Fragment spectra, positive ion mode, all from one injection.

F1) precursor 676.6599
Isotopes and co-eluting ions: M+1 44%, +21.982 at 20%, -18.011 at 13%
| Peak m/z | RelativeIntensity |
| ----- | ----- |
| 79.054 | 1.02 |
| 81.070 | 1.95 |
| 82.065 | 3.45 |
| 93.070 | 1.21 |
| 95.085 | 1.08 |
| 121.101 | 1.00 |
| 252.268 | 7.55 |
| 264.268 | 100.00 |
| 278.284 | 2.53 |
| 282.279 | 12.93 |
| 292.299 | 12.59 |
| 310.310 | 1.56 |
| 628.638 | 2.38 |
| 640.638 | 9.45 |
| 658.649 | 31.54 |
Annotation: Head-group and chain ions give ceramide: Cer 18:1;O2/26:1, C44H85NO3, [M+H]+. Eluted at 10.4 min. CE 35.
Peaks: m/z 252.268 C17H34N+ | m/z 264.268 C18H34N+ | m/z 282.279 C18H36NO+ | m/z 292.299 C20H38N+ | m/z 640.638 C44H82NO+ loss of 2 H2O | m/z 658.649 C44H84NO2+ loss of H2O

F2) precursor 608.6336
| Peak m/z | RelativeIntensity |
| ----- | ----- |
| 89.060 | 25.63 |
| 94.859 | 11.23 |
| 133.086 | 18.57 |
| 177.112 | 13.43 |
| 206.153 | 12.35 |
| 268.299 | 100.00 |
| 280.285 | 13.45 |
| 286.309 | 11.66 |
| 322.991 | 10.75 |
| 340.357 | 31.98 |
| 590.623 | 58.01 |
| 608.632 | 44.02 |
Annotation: C40H82NO2+; most likely C40H81NO2 as [M+H]+. No structure assigned. (p = 0.92). Eluted at 10.4 min. CE 35.
Peaks: m/z 268.299 C18H38N+ | m/z 286.309 C18H40NO+ | m/z 340.357 C22H46NO+ | m/z 590.623 C40H80NO+ loss of H2O | m/z 608.632 C40H82NO2+ precursor
Chance of each structure for C40H81NO2 [M+H]+: N-[(2S,3R)-3-hydroxyoctadecan-2-yl]docosanamide, CCCCCCCCCCCCCCCCCCCCCC(=O)NC(C)C(O)CCCCCCCCCCCCCCC (0.17) | other (0.83)

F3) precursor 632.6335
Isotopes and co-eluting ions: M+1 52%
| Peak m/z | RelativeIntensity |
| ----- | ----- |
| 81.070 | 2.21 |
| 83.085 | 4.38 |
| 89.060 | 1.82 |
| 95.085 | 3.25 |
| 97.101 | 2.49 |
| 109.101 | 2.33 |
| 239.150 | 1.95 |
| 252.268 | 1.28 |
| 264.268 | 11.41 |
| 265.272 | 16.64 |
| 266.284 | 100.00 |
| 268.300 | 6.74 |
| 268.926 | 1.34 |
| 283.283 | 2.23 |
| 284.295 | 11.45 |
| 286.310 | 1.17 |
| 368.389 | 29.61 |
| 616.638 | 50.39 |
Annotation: C42H82NO2+; most likely C42H83NO3 as [M+H-H2O]+. No structure assigned. (p = 0.92). Eluted at 10.4 min. CE 35.
Peaks: m/z 83.085 C6H11+ | m/z 264.268 C18H34N+ | m/z 266.284 C18H36N+ | m/z 268.300 C18H38N+ | m/z 284.295 C18H38NO+ | m/z 368.389 C24H50NO+

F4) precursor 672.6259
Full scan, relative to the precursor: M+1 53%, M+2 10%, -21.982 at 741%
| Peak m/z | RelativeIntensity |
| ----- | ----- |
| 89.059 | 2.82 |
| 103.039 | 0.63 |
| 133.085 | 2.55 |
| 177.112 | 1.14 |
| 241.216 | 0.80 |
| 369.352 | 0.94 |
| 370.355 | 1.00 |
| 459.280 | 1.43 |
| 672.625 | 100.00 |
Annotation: Lipid Cer 42:1;O2 (C42H83NO3, [M+Na]+); chains and positions are not fixed. Another ion of the same compound would help confirm this. (p = 0.91). Eluted at 10.5 min. CE 35.
Peaks: m/z 103.039 C4H7O3+ | m/z 241.216 C15H29O2+ | m/z 369.352 C27H45+ | m/z 672.625 C42H83NNaO3+ precursor

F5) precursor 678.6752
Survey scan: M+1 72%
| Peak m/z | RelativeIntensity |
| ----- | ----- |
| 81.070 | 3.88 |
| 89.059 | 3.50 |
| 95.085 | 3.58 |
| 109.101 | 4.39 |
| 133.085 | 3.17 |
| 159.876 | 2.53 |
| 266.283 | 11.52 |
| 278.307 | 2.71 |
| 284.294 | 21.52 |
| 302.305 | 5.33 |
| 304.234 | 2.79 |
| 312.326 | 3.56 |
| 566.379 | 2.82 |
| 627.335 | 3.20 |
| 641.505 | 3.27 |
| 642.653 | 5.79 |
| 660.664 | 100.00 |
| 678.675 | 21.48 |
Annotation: Ion formula C44H88NO3+; adduct and structure open. Likely class: Sphingolipids. (p = 1.00). Eluted at 10.6 min. CE 35.
Peaks: m/z 109.101 C8H13+ | m/z 266.283 C18H36N+ | m/z 284.294 C18H38NO+ | m/z 302.305 C18H40NO2+ | m/z 642.653 C44H84NO+ loss of 2 H2O | m/z 660.664 C44H86NO2+ loss of H2O | m/z 678.675 C44H88NO3+ precursor

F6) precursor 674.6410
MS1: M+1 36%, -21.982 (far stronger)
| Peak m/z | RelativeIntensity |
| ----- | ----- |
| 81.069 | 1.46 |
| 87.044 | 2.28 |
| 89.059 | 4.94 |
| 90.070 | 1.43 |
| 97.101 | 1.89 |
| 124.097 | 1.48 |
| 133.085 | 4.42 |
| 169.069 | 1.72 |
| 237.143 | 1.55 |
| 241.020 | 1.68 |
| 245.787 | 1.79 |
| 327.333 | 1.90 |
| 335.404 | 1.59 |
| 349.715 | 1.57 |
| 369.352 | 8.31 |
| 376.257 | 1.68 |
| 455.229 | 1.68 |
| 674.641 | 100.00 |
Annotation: Lipid Cer 42:0;O2 (C42H85NO3, [M+Na]+); chains and positions are not fixed. Another ion of the same compound would help confirm this. (p = 0.93). Eluted at 10.7 min. CE 35.
Peaks: m/z 81.069 C6H9+ | m/z 87.044 C4H7O2+ | m/z 97.101 C7H13+ | m/z 369.352 C27H45+ | m/z 674.641 C42H85NNaO3+ precursor

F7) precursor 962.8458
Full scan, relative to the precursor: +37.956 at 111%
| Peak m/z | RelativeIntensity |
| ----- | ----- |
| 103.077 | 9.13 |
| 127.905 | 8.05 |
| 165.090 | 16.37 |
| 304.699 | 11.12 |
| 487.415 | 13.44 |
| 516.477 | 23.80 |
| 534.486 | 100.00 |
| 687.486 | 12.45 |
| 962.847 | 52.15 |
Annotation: No confident match or formula. Eluted at 10.7 min. CE 35.

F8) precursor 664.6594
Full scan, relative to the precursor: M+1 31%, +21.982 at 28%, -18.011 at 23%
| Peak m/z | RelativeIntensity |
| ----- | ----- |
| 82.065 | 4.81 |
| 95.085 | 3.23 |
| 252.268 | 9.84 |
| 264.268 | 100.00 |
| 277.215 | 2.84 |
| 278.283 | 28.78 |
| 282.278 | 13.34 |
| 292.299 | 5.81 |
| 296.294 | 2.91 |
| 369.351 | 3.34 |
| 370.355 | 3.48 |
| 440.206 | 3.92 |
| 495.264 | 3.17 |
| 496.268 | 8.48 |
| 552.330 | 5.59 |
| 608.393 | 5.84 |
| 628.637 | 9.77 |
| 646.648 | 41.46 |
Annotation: [M+H]+ of Cer 18:1;O2/25:0, C43H85NO3 (rule-based lipid annotation). Eluted at 10.7 min. CE 35.
Peaks: m/z 82.065 C5H8N+ | m/z 252.268 C17H34N+ | m/z 264.268 C18H34N+ | m/z 278.283 C19H36N+ | m/z 282.278 C18H36NO+ | m/z 292.299 C20H38N+ | m/z 628.637 C43H82NO+ loss of 2 H2O | m/z 646.648 C43H84NO2+ loss of H2O

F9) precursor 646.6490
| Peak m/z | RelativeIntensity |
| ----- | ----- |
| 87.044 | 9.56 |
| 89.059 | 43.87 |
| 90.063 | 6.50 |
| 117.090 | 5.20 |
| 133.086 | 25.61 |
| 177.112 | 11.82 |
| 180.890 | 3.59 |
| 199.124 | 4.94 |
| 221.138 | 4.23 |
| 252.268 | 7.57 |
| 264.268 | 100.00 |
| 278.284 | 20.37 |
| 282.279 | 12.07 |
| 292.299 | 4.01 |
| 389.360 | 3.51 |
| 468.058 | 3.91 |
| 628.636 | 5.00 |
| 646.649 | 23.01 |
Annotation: C43H84NO2+; most likely C43H85NO3 as [M+H-H2O]+. No structure assigned. Likely class: Sphingolipids. (p = 0.94). Eluted at 10.7 min. CE 35.
Peaks: m/z 87.044 C4H7O2+ | m/z 117.090 C6H13O2+ | m/z 252.268 C17H34N+ | m/z 264.268 C18H34N+ | m/z 278.284 C19H36N+ | m/z 282.279 C18H36NO+ | m/z 292.299 C20H38N+ | m/z 628.636 C43H82NO+ loss of H2O | m/z 646.649 C43H84NO2+ precursor

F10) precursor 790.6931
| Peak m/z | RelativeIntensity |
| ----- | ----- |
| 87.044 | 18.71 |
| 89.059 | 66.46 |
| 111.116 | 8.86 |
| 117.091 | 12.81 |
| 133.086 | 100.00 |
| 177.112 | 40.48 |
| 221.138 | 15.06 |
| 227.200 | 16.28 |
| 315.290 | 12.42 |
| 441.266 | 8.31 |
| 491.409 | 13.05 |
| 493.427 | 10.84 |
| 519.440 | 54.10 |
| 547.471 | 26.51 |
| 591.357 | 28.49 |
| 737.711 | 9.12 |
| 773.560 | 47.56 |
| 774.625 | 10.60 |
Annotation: Ion formula probably C49H92NO6+. Eluted at 11.0 min. CE 35.
Peaks: m/z 87.044 C4H7O2+ | m/z 111.116 C8H15+ | m/z 117.091 C6H13O2+ | m/z 227.200 C14H27O2+ | m/z 315.290 C22H37N+• | m/z 491.409 C31H55O4+ | m/z 519.440 C33H59O4+ | m/z 547.471 C35H63O4+

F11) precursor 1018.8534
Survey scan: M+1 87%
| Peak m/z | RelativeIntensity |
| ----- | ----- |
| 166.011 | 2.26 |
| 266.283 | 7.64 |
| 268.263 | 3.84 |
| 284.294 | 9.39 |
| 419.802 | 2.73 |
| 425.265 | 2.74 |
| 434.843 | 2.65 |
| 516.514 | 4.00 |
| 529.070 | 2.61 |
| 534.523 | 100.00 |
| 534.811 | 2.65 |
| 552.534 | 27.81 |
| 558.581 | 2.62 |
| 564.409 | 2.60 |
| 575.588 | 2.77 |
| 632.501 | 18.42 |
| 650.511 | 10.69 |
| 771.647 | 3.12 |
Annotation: Unassigned. Eluted at 11.1 min. CE 35.

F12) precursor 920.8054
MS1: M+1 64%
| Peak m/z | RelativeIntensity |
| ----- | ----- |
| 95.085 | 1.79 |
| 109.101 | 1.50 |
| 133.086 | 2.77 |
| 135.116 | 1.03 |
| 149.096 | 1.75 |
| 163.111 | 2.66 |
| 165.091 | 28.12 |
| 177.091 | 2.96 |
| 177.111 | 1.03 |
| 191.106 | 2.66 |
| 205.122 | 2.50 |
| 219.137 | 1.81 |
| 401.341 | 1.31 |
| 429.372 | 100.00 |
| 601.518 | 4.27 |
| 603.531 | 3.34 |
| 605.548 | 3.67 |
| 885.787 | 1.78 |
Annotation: Unknown. Eluted at 11.2 min. CE 35.

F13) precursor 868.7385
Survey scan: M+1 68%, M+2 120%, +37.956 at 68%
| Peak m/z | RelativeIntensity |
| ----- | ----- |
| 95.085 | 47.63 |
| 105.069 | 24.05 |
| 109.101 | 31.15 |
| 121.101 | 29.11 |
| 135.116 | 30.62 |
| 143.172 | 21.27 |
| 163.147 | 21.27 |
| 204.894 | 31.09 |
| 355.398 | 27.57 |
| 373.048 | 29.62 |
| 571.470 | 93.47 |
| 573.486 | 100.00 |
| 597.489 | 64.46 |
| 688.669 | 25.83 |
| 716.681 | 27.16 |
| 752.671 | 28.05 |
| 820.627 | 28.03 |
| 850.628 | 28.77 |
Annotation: Ion formula C55H98NO6+; adduct and structure open. Likely class: Glycerolipids. (p = 1.00). Eluted at 11.3 min. CE 35.
Peaks: m/z 95.085 C7H11+ | m/z 105.069 C8H9+ | m/z 109.101 C8H13+ | m/z 121.101 C9H13+ | m/z 135.116 C10H15+ | m/z 571.470 C37H63O4+ | m/z 573.486 C37H65O4+ | m/z 716.681 C51H88O+•

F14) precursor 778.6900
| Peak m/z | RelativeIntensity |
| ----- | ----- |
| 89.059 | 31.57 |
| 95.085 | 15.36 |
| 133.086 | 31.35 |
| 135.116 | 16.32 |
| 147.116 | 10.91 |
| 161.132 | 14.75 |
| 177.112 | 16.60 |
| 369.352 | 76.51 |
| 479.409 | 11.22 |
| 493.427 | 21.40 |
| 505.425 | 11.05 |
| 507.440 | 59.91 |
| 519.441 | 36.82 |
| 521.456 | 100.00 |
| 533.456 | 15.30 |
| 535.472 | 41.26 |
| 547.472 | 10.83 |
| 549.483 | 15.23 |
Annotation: C48H92NO6+; most likely C48H88O6 as [M+NH4]+. No structure assigned. Likely class: Glycerolipids. (p = 0.94). Eluted at 11.3 min. CE 35.
Peaks: m/z 95.085 C7H11+ | m/z 135.116 C10H15+ | m/z 147.116 C11H15+ | m/z 161.132 C12H17+ | m/z 369.352 C27H45+ | m/z 479.409 C30H55O4+ | m/z 505.425 C32H57O4+ | m/z 507.440 C32H59O4+ | m/z 519.441 C33H59O4+ | m/z 521.456 C33H61O4+ | m/z 533.456 C34H61O4+ | m/z 535.472 C34H63O4+ | m/z 547.472 C35H63O4+

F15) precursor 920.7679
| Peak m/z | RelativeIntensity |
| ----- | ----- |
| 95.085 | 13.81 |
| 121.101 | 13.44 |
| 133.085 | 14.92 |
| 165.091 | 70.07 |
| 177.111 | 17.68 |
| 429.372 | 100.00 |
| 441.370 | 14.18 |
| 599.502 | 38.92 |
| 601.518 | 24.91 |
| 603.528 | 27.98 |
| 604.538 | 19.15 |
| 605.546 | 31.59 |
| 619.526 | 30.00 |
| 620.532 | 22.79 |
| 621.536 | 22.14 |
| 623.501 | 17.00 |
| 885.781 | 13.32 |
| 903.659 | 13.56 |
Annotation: Level 3: TG 56:8 | C59H98O6 | [M+NH4]+. Eluted at 11.4 min. CE 35.
Peaks: m/z 95.085 C7H11+ | m/z 121.101 C9H13+ | m/z 165.091 C10H13O2+ | m/z 429.372 C29H49O2+ | m/z 441.370 C30H49O2+ | m/z 599.502 C39H67O4+ | m/z 601.518 C39H69O4+ | m/z 605.546 C39H73O4+ | m/z 619.526 C39H71O5+ | m/z 623.501 C41H67O4+

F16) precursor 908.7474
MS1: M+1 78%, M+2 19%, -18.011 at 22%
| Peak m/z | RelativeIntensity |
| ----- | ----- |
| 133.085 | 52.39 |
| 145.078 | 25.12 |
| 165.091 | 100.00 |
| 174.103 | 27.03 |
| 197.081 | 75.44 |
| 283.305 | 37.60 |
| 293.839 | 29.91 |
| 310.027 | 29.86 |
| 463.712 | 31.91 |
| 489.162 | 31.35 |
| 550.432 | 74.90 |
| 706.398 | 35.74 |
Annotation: No annotation. Eluted at 11.5 min. CE 35.

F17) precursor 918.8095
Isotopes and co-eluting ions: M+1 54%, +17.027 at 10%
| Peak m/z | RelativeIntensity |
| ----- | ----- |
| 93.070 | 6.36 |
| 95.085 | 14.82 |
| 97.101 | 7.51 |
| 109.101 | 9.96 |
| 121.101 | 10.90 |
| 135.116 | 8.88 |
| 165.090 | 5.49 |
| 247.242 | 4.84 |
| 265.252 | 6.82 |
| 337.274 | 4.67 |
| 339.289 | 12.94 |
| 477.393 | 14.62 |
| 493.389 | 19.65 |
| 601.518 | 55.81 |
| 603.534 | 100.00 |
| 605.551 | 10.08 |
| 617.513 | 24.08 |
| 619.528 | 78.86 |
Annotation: Ion formula C57H108NO7+; adduct and structure open. Likely class: Glycerolipids. (p = 0.98). Eluted at 11.5 min. CE 35.
Peaks: m/z 93.070 C7H9+ | m/z 95.085 C7H11+ | m/z 97.101 C7H13+ | m/z 109.101 C8H13+ | m/z 121.101 C9H13+ | m/z 135.116 C10H15+ | m/z 165.090 C10H13O2+ | m/z 265.252 C18H33O+ | m/z 339.289 C21H39O3+ | m/z 477.393 C30H53O4+ | m/z 493.389 C30H53O5+ | m/z 601.518 C39H69O4+ | m/z 603.534 C39H71O4+ | m/z 617.513 C39H69O5+ | m/z 619.528 C39H71O5+

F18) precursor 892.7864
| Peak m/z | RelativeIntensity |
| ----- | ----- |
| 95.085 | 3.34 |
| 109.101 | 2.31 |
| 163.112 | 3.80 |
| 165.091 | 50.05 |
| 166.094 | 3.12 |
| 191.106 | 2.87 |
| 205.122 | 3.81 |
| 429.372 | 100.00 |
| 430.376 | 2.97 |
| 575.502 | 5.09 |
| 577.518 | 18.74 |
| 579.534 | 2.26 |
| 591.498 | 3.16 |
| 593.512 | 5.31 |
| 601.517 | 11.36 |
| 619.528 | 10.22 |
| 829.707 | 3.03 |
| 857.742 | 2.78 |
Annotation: No annotation. Eluted at 11.5 min. CE 35.

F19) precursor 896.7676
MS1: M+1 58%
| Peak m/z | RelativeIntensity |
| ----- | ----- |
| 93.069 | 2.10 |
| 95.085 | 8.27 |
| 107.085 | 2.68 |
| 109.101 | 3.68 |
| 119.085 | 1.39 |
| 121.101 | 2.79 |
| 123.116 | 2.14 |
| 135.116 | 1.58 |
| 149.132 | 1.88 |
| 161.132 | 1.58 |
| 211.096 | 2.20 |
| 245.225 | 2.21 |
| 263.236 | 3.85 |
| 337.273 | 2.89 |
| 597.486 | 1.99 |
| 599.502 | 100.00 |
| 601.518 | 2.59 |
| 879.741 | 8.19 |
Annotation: Level 3: TG 54:6 | C57H98O6 | [M+NH4]+. Sum composition; the individual chains are not resolved. Eluted at 11.6 min. CE 35.
Peaks: m/z 95.085 C7H11+ | m/z 599.502 C39H67O4+ | m/z 879.741 C57H99O6+ loss of NH3

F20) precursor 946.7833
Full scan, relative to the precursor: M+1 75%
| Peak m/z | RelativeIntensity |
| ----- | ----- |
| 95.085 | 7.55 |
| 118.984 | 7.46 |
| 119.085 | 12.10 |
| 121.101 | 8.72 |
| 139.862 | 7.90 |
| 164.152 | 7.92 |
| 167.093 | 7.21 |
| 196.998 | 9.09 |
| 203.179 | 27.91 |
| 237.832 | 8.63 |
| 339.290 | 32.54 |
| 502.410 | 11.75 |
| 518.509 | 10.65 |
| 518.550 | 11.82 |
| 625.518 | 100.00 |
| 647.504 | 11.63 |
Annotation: [M+NH4]+ of TG 58:9, C61H100O6 (rule-based lipid annotation). Eluted at 11.7 min. CE 35.
Peaks: m/z 95.085 C7H11+ | m/z 119.085 C9H11+ | m/z 121.101 C9H13+ | m/z 203.179 C15H23+ | m/z 339.290 C21H39O3+ | m/z 502.410 C28H56NO6+ | m/z 625.518 C41H69O4+ | m/z 647.504 C43H67O4+

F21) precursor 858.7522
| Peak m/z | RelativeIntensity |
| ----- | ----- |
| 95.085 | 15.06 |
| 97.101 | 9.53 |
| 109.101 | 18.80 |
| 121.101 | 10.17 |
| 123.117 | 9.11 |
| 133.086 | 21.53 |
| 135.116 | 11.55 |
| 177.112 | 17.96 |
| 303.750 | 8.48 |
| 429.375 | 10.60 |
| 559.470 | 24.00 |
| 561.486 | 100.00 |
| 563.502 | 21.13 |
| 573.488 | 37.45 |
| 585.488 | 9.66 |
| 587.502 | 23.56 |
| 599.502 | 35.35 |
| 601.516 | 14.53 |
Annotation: Ion formula probably C54H100NO6+. Eluted at 11.8 min. CE 35.
Peaks: m/z 95.085 C7H11+ | m/z 97.101 C7H13+ | m/z 109.101 C8H13+ | m/z 121.101 C9H13+ | m/z 123.117 C9H15+ | m/z 135.116 C10H15+ | m/z 559.470 C36H63O4+ | m/z 561.486 C36H65O4+ | m/z 563.502 C36H67O4+ | m/z 573.488 C37H65O4+ | m/z 585.488 C38H65O4+ | m/z 587.502 C38H67O4+ | m/z 599.502 C39H67O4+ | m/z 601.516 C39H69O4+

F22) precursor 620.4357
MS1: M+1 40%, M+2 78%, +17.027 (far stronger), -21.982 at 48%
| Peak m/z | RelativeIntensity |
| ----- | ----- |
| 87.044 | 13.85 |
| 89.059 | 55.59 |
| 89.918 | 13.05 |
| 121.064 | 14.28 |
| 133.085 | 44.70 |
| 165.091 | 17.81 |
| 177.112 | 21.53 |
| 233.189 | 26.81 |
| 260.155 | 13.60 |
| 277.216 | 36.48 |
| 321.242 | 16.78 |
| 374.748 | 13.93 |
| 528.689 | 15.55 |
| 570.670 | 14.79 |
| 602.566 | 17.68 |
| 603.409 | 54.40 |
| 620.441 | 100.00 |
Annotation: C32H62NO10+; most likely C32H58O10 as [M+NH4]+. No structure assigned. (p = 0.92). Eluted at 11.8 min. CE 35.
Peaks: m/z 87.044 C4H7O2+ | m/z 89.059 C4H9O2+ | m/z 121.064 C8H9O+ | m/z 165.091 C10H13O2+ | m/z 177.112 C8H17O4+ | m/z 233.189 C16H25O+ | m/z 260.155 C20H20+• | m/z 277.216 C18H29O2+ | m/z 321.242 C20H33O3+ | m/z 603.409 C32H59O10+ loss of NH3 | m/z 620.441 C32H62NO10+ precursor
Chance of each structure for C32H58O10 [M+NH4]+: Igepal CA, CC(C)(C)CC(C)(C)c1ccc(OCCOCCOCCOCCOCCOCCOCCOCCOCCO)cc1 (0.28) | CCCCCCCCc1ccc(OCCOCCOCCOCCOCCOCCOCCOCCOCCO)cc1 (0.17) | CCCCCCCCc1ccccc1OCCOCCOCCOCCOCCOCCOCCOCCOCCO (0.03) | other (0.52)

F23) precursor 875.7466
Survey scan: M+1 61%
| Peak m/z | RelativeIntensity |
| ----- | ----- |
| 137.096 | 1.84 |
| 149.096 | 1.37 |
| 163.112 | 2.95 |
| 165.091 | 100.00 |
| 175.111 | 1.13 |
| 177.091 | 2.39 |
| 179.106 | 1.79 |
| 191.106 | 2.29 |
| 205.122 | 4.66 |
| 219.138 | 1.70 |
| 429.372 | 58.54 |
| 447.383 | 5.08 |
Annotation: Unknown. Eluted at 12.3 min. CE 35.

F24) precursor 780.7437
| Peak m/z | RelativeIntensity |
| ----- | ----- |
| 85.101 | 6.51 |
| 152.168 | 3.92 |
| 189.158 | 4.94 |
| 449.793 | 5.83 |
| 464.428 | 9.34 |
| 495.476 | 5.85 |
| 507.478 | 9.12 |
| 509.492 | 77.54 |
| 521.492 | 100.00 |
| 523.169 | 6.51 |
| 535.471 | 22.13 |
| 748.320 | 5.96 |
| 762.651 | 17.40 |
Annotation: C49H98NO5+; most likely C49H94O5 as [M+NH4]+. No structure assigned. Likely class: Glycerolipids. (p = 0.98). Eluted at 12.5 min. CE 35.
Peaks: m/z 85.101 C6H13+ | m/z 495.476 C32H63O3+ | m/z 507.478 C33H63O3+ | m/z 509.492 C33H65O3+ | m/z 521.492 C34H65O3+

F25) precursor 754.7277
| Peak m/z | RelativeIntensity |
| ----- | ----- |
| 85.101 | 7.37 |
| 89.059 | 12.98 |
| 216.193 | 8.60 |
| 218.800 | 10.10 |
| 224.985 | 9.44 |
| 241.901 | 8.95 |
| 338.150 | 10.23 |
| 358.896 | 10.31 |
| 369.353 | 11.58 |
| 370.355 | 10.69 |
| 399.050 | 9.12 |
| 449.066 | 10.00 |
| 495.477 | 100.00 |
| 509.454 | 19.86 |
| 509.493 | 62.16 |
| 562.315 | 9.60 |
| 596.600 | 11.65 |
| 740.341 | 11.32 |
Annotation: Ion formula probably C47H96NO5+. Eluted at 12.5 min. CE 35.
Peaks: m/z 85.101 C6H13+ | m/z 495.477 C32H63O3+ | m/z 509.493 C33H65O3+

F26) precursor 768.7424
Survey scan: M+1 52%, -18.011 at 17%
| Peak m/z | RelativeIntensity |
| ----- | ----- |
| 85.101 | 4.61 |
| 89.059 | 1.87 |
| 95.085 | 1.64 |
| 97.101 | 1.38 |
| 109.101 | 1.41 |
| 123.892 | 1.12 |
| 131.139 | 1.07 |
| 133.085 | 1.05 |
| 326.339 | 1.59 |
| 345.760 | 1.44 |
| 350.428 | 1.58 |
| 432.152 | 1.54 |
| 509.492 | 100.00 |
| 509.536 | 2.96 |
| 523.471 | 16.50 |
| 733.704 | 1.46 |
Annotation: C48H98NO5+; most likely C48H94O5 as [M+NH4]+. No structure assigned. Likely class: Glycerolipids. (p = 0.99). Eluted at 12.6 min. CE 35.
Peaks: m/z 85.101 C6H13+ | m/z 509.492 C33H65O3+

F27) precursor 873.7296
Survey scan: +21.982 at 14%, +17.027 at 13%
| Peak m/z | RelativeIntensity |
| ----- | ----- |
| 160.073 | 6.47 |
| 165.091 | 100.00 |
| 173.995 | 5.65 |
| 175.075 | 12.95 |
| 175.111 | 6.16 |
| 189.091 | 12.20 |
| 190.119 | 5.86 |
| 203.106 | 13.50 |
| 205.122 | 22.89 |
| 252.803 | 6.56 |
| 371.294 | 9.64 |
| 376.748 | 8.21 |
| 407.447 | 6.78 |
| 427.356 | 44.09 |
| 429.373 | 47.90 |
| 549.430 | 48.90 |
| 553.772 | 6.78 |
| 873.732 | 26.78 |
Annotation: Unassigned. Eluted at 12.6 min. CE 35.

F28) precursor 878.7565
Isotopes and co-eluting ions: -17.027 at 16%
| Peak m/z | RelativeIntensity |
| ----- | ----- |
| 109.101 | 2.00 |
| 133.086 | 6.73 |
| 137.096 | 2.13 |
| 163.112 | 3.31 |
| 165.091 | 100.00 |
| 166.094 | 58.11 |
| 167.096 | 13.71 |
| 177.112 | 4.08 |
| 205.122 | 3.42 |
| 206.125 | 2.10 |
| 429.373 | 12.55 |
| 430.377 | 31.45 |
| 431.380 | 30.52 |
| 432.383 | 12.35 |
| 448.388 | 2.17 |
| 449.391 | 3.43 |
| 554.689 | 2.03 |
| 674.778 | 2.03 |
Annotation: Ion formula C55H101NNaO5+; adduct and structure open. Another ion of the same compound would help confirm this. (p = 0.91). Eluted at 12.6 min. CE 35.
Peaks: m/z 165.091 C10H13O2+ | m/z 429.373 C29H49O2+

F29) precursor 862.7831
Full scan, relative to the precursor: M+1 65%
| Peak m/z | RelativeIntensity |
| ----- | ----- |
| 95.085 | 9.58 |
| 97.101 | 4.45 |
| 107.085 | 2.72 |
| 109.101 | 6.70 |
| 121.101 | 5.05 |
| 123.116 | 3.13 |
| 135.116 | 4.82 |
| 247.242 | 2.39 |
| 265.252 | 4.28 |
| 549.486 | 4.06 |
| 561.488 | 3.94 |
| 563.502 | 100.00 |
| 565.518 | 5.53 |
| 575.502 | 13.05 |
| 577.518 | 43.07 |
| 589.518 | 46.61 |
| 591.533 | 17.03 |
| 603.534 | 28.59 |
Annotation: Lipid: TG 51:2 (C54H100O6, [M+NH4]+). Eluted at 12.7 min. CE 35.
Peaks: m/z 95.085 C7H11+ | m/z 97.101 C7H13+ | m/z 109.101 C8H13+ | m/z 121.101 C9H13+ | m/z 135.116 C10H15+ | m/z 265.252 C18H33O+ | m/z 549.486 C35H65O4+ | m/z 563.502 C36H67O4+ | m/z 565.518 C36H69O4+ | m/z 575.502 C37H67O4+ | m/z 577.518 C37H69O4+ | m/z 589.518 C38H69O4+ | m/z 591.533 C38H71O4+ | m/z 603.534 C39H71O4+

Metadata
Species: Homo sapiens
Instrument: Obitrap ID-X Tribrid
Run details: clinical group: deceased body donor; decomposition stage: Skeletonised; material: tibial bone; method: reversed-phase C18, positive ESI, lipidomics; time: 219 days post-mortem
Dataset: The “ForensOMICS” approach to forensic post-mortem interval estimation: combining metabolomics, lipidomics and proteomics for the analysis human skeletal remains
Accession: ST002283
